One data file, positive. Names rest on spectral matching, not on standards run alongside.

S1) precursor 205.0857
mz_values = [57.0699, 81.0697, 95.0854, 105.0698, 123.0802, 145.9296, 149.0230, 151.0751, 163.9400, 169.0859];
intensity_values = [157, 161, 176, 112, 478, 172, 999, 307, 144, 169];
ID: Ion formula C12H13O3+; adduct and structure open. Elutes at 539 s.
Structure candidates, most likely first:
- 30% Monobutyl phthalate, CCCCOC(=O)c1ccccc1C(=O)O as [M+H-H2O]+
- 9% Diethyl phthalate, CCOC(=O)c1ccccc1C(=O)OCC as [M+H-H2O]+
- 5% 3-(acetoxymethyl)-6-methylbenzofuran, CC(=O)OCc1coc2cc(C)ccc12 as [M+H]+
- 56% something else
Assigned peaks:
- 57.0699 C4H9+ loss of C8H4O3
- 81.0697 C6H9+ loss of C6H4O3
- 105.0698 C8H9+ loss of C4H4O3
- 123.0802 C8H11O+ loss of C4H2O2
- 149.0230 C8H5O3+ loss of C4H8
- 151.0751 C9H11O2+ loss of C3H2O

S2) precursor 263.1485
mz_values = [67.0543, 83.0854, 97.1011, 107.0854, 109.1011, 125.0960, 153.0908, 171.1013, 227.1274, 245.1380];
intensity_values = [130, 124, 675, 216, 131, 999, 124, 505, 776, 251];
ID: Tentative: MG 9:1;O2 (C12H22O6, [M+H]+). Elutes at 538 s.
Assigned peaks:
- 67.0543 C5H7+ loss of C7H16O6
- 83.0854 C6H11+ loss of C6H12O6
- 97.1011 C7H13+ loss of C5H10O6
- 107.0854 C8H11+ loss of C4H12O6
- 109.1011 C8H13+ loss of C4H10O6
- 125.0960 C8H13O+ loss of C4H10O5
- 153.0908 C9H13O2+ loss of C3H10O4
- 171.1013 C9H15O3+ loss of C3H8O3
- 227.1274 C12H19O4+ loss of 2 H2O
- 245.1380 C12H21O5+ loss of H2O

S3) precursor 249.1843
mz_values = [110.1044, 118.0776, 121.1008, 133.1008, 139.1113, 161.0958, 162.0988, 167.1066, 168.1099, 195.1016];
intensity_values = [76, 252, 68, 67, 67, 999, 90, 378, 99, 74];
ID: Ion formula C16H25O2+; adduct and structure open. May be an in-source fragment. Elutes at 542 s.
Assigned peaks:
- 118.0776 C9H10+•
- 121.1008 C9H13+ loss of C7H12O2
- 133.1008 C10H13+ loss of C6H12O2
- 139.1113 C9H15O+ loss of C7H10O
- 161.0958 C11H13O+ loss of C5H12O
- 167.1066 C10H15O2+ loss of C6H10

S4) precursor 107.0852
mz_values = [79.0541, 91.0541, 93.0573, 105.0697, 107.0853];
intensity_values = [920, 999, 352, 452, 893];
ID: Ion formula C8H11+; adduct and structure open. Elutes at 537 s.
Assigned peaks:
- 79.0541 C6H7+ loss of C2H4
- 91.0541 C7H7+ loss of CH4
- 107.0853 C8H11+ (precursor)

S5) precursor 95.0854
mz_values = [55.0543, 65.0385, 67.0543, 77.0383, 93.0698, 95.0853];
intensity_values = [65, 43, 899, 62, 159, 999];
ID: Ion formula C7H11+; adduct and structure open. Elutes at 542 s.
Assigned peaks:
- 55.0543 C4H7+ loss of C3H4
- 65.0385 C5H5+ loss of C2H6
- 67.0543 C5H7+ loss of C2H4
- 95.0853 C7H11+ (precursor)

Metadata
Listed for the study as a whole: Bacteria, Fungi
Instrument: Q Exactive Plus
Study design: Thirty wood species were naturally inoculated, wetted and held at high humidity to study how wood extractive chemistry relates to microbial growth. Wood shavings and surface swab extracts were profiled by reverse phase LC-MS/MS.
Run details: method: reverse phase LC-MS/MS, Q Exactive Plus; material: wood shavings extract; extract: 50% methanol soak
Dataset: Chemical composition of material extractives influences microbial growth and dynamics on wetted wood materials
Keywords: metabolomics, built environment, wood
